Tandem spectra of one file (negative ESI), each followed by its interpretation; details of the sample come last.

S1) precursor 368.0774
65.003 22
92.998 18
95.014 25
99.009 24
111.009 17
116.014 18
132.009 17
133.017 26
134.001 17
141.020 50 C6H5O4-
149.012 112
153.019 54 C7H5O4-
160.004 65
171.045 30
196.025 999 C8H6NO5-
197.029 49
200.071 26
220.025 54 C10H6NO5-
221.009 43
236.020 259 C10H6NO6-
254.119 20
264.015 130 C11H6NO7-
281.083 19
282.113 73
286.044 88
288.055 35
296.129 27
368.076 604 C19H14NO7- precursor
What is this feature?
Best formula C19H15NO7 as [M-H]-; not identified further. Collision energy 27.5.

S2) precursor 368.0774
68.998 153 C3HO2-
81.035 46 C5H5O-
105.035 147 C7H5O-
109.029 64 C6H5O2-
123.045 48 C7H7O2-
147.009 121
147.045 50 C9H7O2-
149.024 142 C8H5O3-
162.033 49
171.045 717 C11H7O2-
175.040 42 C10H7O3-
178.015 50
191.087 48 C15H11-
207.082 95 C15H11O-
233.061 61 C16H9O2-
235.077 114 C16H11O2-
251.071 77 C16H11O3-
253.087 151 C16H13O3-
263.071 72
278.058 167 C17H10O4-•
279.066 123 C17H11O4- (loss of C2H3NO3)
281.082 414 C17H13O4- (loss of C2HNO3)
286.043 48
296.094 87 C17H14NO4- (loss of C2O3)
307.062 189 C18H11O5- (loss of CH3NO2)
324.088 999 C18H14NO5- (loss of CO2)
325.092 115
368.077 781 C19H14NO7- precursor
Best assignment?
Likely formula C19H15NO7 ([M-H]-, ion C19H14NO7-). Collision energy 27.5.

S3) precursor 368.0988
59.014 10
69.054 46
91.019 74
98.061 20
100.077 129 C5H10NO-
108.022 84
110.036 11
112.077 177 C6H10NO-
123.045 276 C7H7O2-
124.049 12
128.072 999 C6H10NO2-
129.075 26
134.036 19
146.082 183 C6H12NO3-
152.012 123 C7H4O4-•
156.067 129 C7H10NO3-
167.035 939 C8H7O4-
168.039 55
174.077 413 C7H12NO4-
175.080 22
178.025 10
200.057 16
218.067 265 C8H12NO6-
232.082 14
264.015 15
282.088 58
296.114 126 C14H18NO6- (loss of C2O3)
324.085 12
Which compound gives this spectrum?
Level 4: C16H19NO9 | [M-H]-. Collision energy 27.5.

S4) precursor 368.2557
59.014 999 C2H3O2-
61.988 55
78.959 46
96.960 42
101.025 37
128.072 74 C6H10NO2-
131.083 42 C5H11N2O2-
144.046 78 C9H6NO-
151.042 30
167.035 68 C8H7O4-
173.104 35
291.019 38
318.116 35
Identity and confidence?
Level 4: C19H35N3O4 | [M-H]-. Collision energy 27.5.

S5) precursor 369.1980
59.014 22
71.014 12
78.959 58
83.062 12
85.030 12
96.960 35
114.056 22
131.083 999 C5H11N2O2-
132.087 24
150.053 19
156.078 66 C6H10N3O2-
168.015 17
173.104 566 C6H13N4O2-
174.108 21
185.006 13
196.058 193
197.059 22
210.025 21
220.070 13
227.052 16
291.019 19
292.001 30
310.137 124 C10H19N6NaO4-•
311.140 18
327.164 35
335.133 42
352.159 147
353.161 21
Which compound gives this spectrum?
Formula only (level 4): ion C12H26N8NaO4-; adduct uncertain. Collision energy 27.5.

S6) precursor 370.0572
90.035 99 C6H4N-
91.019 114
95.014 78 C5H3O2-
117.035 85 C8H5O-
118.030 70 C7H4NO-
119.050 999 C8H7O-
120.054 58
133.029 47 C8H5O2-
134.025 86 C7H4NO2-
135.009 74
135.045 146 C8H7O2-
138.020 363 C6H4NO3-
145.030 60 C9H5O2-
162.020 151
163.004 258
163.999 71
178.015 252
187.040 308 C11H7O3-
206.010 541
208.054 52
209.062 95 C14H9O2-
237.056 150 C15H9O3-
281.046 100 C16H9O5- (loss of C2H3NO3)
283.061 52 C16H11O5- (loss of C2HNO3)
309.041 56 C17H9O6- (loss of CH3NO2)
326.067 400 C17H12NO6- (loss of CO2)
353.103 49
370.057 867 C18H12NO8- precursor
What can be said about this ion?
Tentative composition C18H12NO8-. Collision energy 27.5.

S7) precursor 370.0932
65.003 62 C4HO-
82.030 87 C4H4NO-
95.014 41 C5H3O2-
98.025 88 C4H4NO2-
99.009 151 C4H3O3-
110.001 122
111.009 48 C5H3O3-
123.009 38
124.017 73 C6H4O3-•
133.030 43 C8H5O2-
136.988 65
139.004 46
152.012 43 C7H4O4-•
164.983 66
165.991 77
173.061 64 C11H9O2-
177.019 95 C9H5O4-
202.999 48
225.056 52 C14H9O3-
227.072 41 C14H11O3-
243.066 220 C14H11O4-
269.045 152 C15H9O5-
270.052 60
271.061 310 C15H11O5- (loss of C4H5NO2)
281.082 154 C17H13O4- (loss of C2H3NO3)
307.061 191 C18H11O5- (loss of CH5NO2)
352.083 61 C19H14NO6- (loss of H2O)
370.093 999 C19H16NO7- precursor
Best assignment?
The ion is C19H16NO7-. Collision energy 27.5.

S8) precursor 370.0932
65.003 33 C4HO-
82.030 68 C4H4NO-
98.025 63 C4H4NO2-
99.009 143 C4H3O3-
110.001 96
111.009 51 C5H3O3-
124.017 50 C6H4O3-•
126.020 44 C5H4NO3-
133.030 45 C8H5O2-
136.988 48
139.004 41
144.030 37 C5H6NO4-
149.025 34 C8H5O3-
152.011 45 C7H4O4-•
164.983 40
165.991 68
173.060 51 C11H9O2-
177.020 158 C9H5O4-
225.056 57 C14H9O3-
227.072 42 C14H11O3-
243.067 191 C14H11O4-
269.046 73 C15H9O5-
270.053 62 C15H10O5-•
271.061 255 C15H11O5- (loss of C4H5NO2)
281.082 149 C17H13O4- (loss of C2H3NO3)
307.062 175 C18H11O5- (loss of CH5NO2)
352.083 39 C19H14NO6- (loss of H2O)
370.093 999 C19H16NO7- precursor
Identity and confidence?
The ion is C19H16NO7-. Collision energy 27.5.

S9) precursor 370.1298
65.998 14
109.016 22
110.024 29
121.016 19
123.033 42
134.025 33
135.033 64
136.004 25
136.987 14
138.019 19
151.028 40
165.007 72
166.014 12
192.030 49 C9H6NO4-
226.087 30
228.067 16
242.082 455 C14H12NO3-
243.065 18
243.087 34
268.061 18
269.070 46
270.077 999 C15H12NO4-
271.082 83
298.082 13
307.061 35
326.140 35
339.087 15
370.131 529 C20H20NO6- precursor
Identity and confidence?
Likely formula C20H21NO6 ([M-H]-, ion C20H20NO6-). Collision energy 27.5.

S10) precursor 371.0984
59.014 21
71.014 16
81.035 59 C5H5O-
83.014 31
87.009 16
95.051 14
111.009 35
120.989 14
123.045 407 C7H7O2-
125.025 48 C6H5O3-
130.088 26
133.030 17
135.045 18
137.024 16
149.024 15
151.004 17
151.040 14
163.040 18
167.035 999 C8H7O4-
168.038 46
175.004 14
179.035 14
181.051 31
191.035 208 C10H7O4-
192.038 15
209.046 102 C10H9O5-
221.045 26
249.062 13
What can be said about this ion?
Likely formula C16H20O10 ([M-H]-, ion C16H19O10-). Class: Organooxygen compounds. Collision energy 27.5.

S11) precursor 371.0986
59.014 44 C2H3O2-
71.014 16
73.029 10
85.029 10
108.022 679 C6H4O2-•
109.025 20
123.045 269 C7H7O2-
133.030 20
152.012 534 C7H4O4-•
153.015 21
167.035 999 C8H7O4-
168.039 47
177.020 11
371.102 37 C16H19O10- precursor
Identity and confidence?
Likely formula C16H20O10 ([M-H]-, ion C16H19O10-). Class: Tannins. Collision energy 27.5.
Chance of each structure for C16H20O10 [M-H]-: COc1cc(C(=O)O)ccc1OC1OC(COC(C)=O)C(O)C(O)C1O (in silico): 0.12; other: 0.88

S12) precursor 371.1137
59.014 123 C2H3O2-
109.030 139 C6H5O2-
123.045 40 C7H7O2-
133.030 756 C8H5O2-
135.045 80 C8H7O2-
149.061 34 C9H9O2-
151.040 28
161.024 27
165.056 53 C9H9O3-
167.035 48 C8H7O4-
173.061 40 C11H9O2-
175.041 60 C10H7O3-
177.019 37 C9H5O4-
191.072 83 C11H11O3-
209.082 42 C11H13O4-
217.050 80 C12H9O4-
227.036 27
251.092 49 C13H15O5-
269.045 32
281.082 74 C17H13O4- (loss of C3H6O3)
283.098 29
297.077 99 C17H13O5- (loss of C3H6O2)
299.092 27
309.078 113 C18H13O5- (loss of C2H6O2)
325.109 30
327.087 309 C18H15O6- (loss of C2H4O)
353.103 156 C20H17O6- (loss of H2O)
371.114 999 C20H19O7- precursor
What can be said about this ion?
The ion is C20H19O7-. Collision energy 27.5.

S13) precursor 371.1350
55.019 25
57.034 19
59.014 999 C2H3O2-
65.003 17
71.014 406 C3H3O2-
72.993 49 C2HO3-
73.030 452 C3H5O2-
83.014 120 C4H3O2-
85.030 128 C4H5O2-
89.024 191 C3H5O3-
95.014 37
101.024 340 C4H5O3-
113.025 207 C5H5O3-
119.035 72 C4H7O4-
125.025 16
131.035 23
134.037 174 C8H6O2-•
143.035 20
145.041 38
149.061 168 C9H9O2-
161.046 44 C6H9O5-
163.052 18
164.983 26
269.046 78 C15H9O5-
271.059 18
311.114 173 C15H19O7- (loss of C2H4O2)
312.117 24
329.124 105 C15H21O8- (loss of C2H2O)
Identity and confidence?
The ion is C17H23O9-. Collision energy 27.5.

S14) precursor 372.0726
70.030 31
94.030 27
96.009 17
98.025 169 C4H4NO2-
114.020 62 C4H4NO3-
119.050 125 C8H7O-
122.025 113 C6H4NO2-
124.004 29
126.020 20
138.020 213 C6H4NO3-
140.036 27
142.015 75 C5H4NO4-
143.050 39
150.020 47 C7H4NO3-
156.031 70 C6H6NO4-
158.046 45 C6H8NO4-
166.015 999 C7H4NO4-
167.018 43
184.025 33
194.010 56
226.036 618 C9H8NO6-
227.039 33
268.062 18
269.045 29
312.051 122 C16H10NO6- (loss of C2H4O2)
313.055 18
340.046 30
372.070 230 C18H14NO8- precursor
Best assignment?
The ion is C18H14NO8-. Collision energy 27.5.

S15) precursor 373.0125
113.004 39
117.035 515 C8H5O-
118.038 38
119.050 77
124.980 54
129.011 48
135.045 138
161.025 34 C9H5O3-
168.970 44
176.975 42
177.035 32
182.985 60 C8H4ClO3-
185.025 162
192.970 37
193.030 44
205.030 42
210.981 698 C9H4ClO4-
211.984 40
220.965 77
221.024 88
233.024 79
249.019 97
296.995 58
312.991 57
340.986 201
345.018 64 C17H10ClO6- (loss of CO)
355.118 40
373.012 999 C18H10ClO7- precursor
Annotation?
Likely formula C18H11ClO7 ([M-H]-, ion C18H10ClO7-). Collision energy 27.5.

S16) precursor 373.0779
57.034 67 C3H5O-
59.014 363 C2H3O2-
71.014 292 C3H3O2-
72.993 106 C2HO3-
73.029 64 C3H5O2-
75.009 94 C2H3O3-
85.030 564 C4H5O2-
87.009 81 C3H3O3-
89.003 49
89.025 68 C3H5O3-
95.014 169 C5H3O2-
99.009 114 C4H3O3-
103.004 81 C3H3O4-
106.006 63
111.009 63 C5H3O3-
113.025 874 C5H5O3-
117.019 56 C4H5O4-
121.030 606 C7H5O2-
138.033 54
153.020 410 C7H5O4-
153.056 370 C8H9O3-
161.024 96 C9H5O3-
167.035 63 C8H7O4-
168.043 199 C8H8O4-•
169.051 117 C8H9O4-
175.025 158 C6H7O6-
193.035 169 C6H9O7-
197.046 999 C9H9O5-
Identity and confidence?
Likely formula C15H18O11 ([M-H]-, ion C15H17O11-). Collision energy 27.5.
Chance of each structure for C15H18O11 [M-H]-: COc1cc(C(=O)OC2OC(C(=O)O)C(O)C(O)C2O)cc(OC)c1O (in silico): 0.19; other: 0.81

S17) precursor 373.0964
59.014 73 C2H3O2-
71.014 142 C3H3O2-
73.030 55 C3H5O2-
83.014 30
85.030 66 C4H5O2-
87.009 256 C3H3O3-
89.025 22
95.014 14
99.009 17
101.025 95 C4H5O3-
107.014 15
113.025 67 C5H5O3-
117.035 49 C8H5O-
119.050 44 C8H7O-
123.028 999 C7H7S-
124.031 35
125.025 41 C6H5O3-
135.045 18
149.043 19
151.004 39
159.030 16
161.025 19
161.046 108 C6H9O5-
193.033 48 C10H9O2S-
216.024 14
249.062 148 C9H13O8-
292.030 34
373.094 122 C16H21O8S- precursor
Annotation?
Formula C16H22O8S ([M-H]-), rings plus double bonds: 6. No structure assigned. Collision energy 27.5.

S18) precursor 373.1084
69.095 29
78.011 104
83.014 69 C4H3O2-
110.001 25
115.056 25 C9H7-
137.996 41
141.071 26 C11H9-
143.050 80 C10H7O-
149.996 26
167.050 163 C12H7O-
169.066 80 C12H9O-
181.066 37 C13H9O-
197.061 33 C13H9O2-
198.068 32 C13H10O2-•
212.048 37 C13H8O3-•
213.056 50 C13H9O3-
225.056 83 C14H9O3-
226.064 220 C14H10O3-•
227.068 26
239.035 86
241.051 162 C14H9O4-
254.059 140 C15H10O4-•
269.046 75 C15H9O5-
327.102 66 C22H15O3- (loss of CH2O2)
345.113 273 C22H17O4- (loss of CO)
346.117 43
355.097 60 C23H15O4- (loss of H2O)
373.108 999 C23H17O5- precursor
What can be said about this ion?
The ion is C23H17O5-. Collision energy 27.5.

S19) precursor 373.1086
117.035 32 C8H5O-
145.030 41 C9H5O2-
167.051 47 C12H7O-
180.059 23 C13H8O-•
185.061 30 C12H9O2-
196.053 23 C13H8O2-•
197.061 50 C13H9O2-
225.056 42 C14H9O3-
226.028 48
236.048 27 C15H8O3-•
237.055 57 C15H9O3-
240.043 48 C14H8O4-•
256.089 41 C19H12O-•
257.098 76 C19H13O-
269.045 24 C15H9O5-
273.092 33 C19H13O2-
284.084 37 C20H12O2-•
285.092 193 C20H13O2- (loss of C3H4O3)
286.098 37
287.108 41 C20H15O2- (loss of C3H2O3)
297.092 25 C21H13O2- (loss of C2H4O3)
312.080 31 C21H12O3-•
313.087 185 C21H13O3- (loss of C2H4O2)
315.103 45 C21H15O3- (loss of C2H2O2)
331.098 78 C21H15O4- (loss of C2H2O)
341.082 68 C22H13O4- (loss of CH4O)
345.113 25 C22H17O4- (loss of CO)
373.108 999 C23H17O5- precursor
Best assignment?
The ion is C23H17O5-. Collision energy 27.5.

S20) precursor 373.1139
59.014 50 C2H3O2-
61.988 133
71.014 10
78.959 34
82.006 22
85.030 22
87.009 10
101.025 13
110.001 96
111.009 15
113.025 22
124.017 12
125.025 73 C6H5O3-
128.035 16
137.996 118
139.004 66
145.062 14
151.041 10
152.011 24
153.020 999 C7H5O4-
154.027 92
155.035 19
167.035 68 C8H7O4-
168.043 524 C8H8O4-•
169.051 230 C8H9O4-
279.048 16
313.096 11
373.116 11 C16H21O10- precursor
Which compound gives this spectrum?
The ion is C16H21O10-. Class: Organooxygen compounds. Collision energy 27.5.

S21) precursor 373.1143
59.014 39
82.006 18
85.030 16
110.001 80
113.025 17
125.025 62 C6H5O3-
137.996 105
139.004 67
152.012 24
153.020 999 C7H5O4-
154.027 82
161.025 39
167.035 55 C8H7O4-
168.043 375 C8H8O4-•
169.051 164 C8H9O4-
373.115 11 C16H21O10- precursor
Identity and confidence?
The ion is C16H21O10-. Class: Organooxygen compounds. Collision energy 27.5.

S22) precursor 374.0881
57.035 334 C3H5O-
81.035 400 C5H5O-
82.030 213 C4H4NO-
85.030 337 C4H5O2-
95.014 181 C5H3O2-
98.025 297 C4H4NO2-
106.030 724 C6H4NO-
107.051 172 C7H7O-
109.030 999 C6H5O2-
111.009 191 C5H3O3-
113.025 235 C5H5O3-
123.009 253
126.020 322 C5H4NO3-
131.050 176 C9H7O-
135.045 198 C8H7O2-
137.025 256 C7H5O3-
151.040 212 C8H7O3-
152.035 608 C7H6NO3-
163.040 212 C9H7O3-
178.015 302
179.035 390 C9H7O4-
207.030 265 C10H7O5-
222.041 438 C10H8NO5-
250.036 547 C11H8NO6-
269.082 209 C16H13O4-
312.088 517 C17H14NO5- (loss of CH2O3)
356.081 364
374.090 280 C18H16NO8- precursor
Best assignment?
Tentative composition C18H16NO8-. Collision energy 27.5.

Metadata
Organism listed for the study: Scutellaria barbata
MS platform: Q Exactive
Project: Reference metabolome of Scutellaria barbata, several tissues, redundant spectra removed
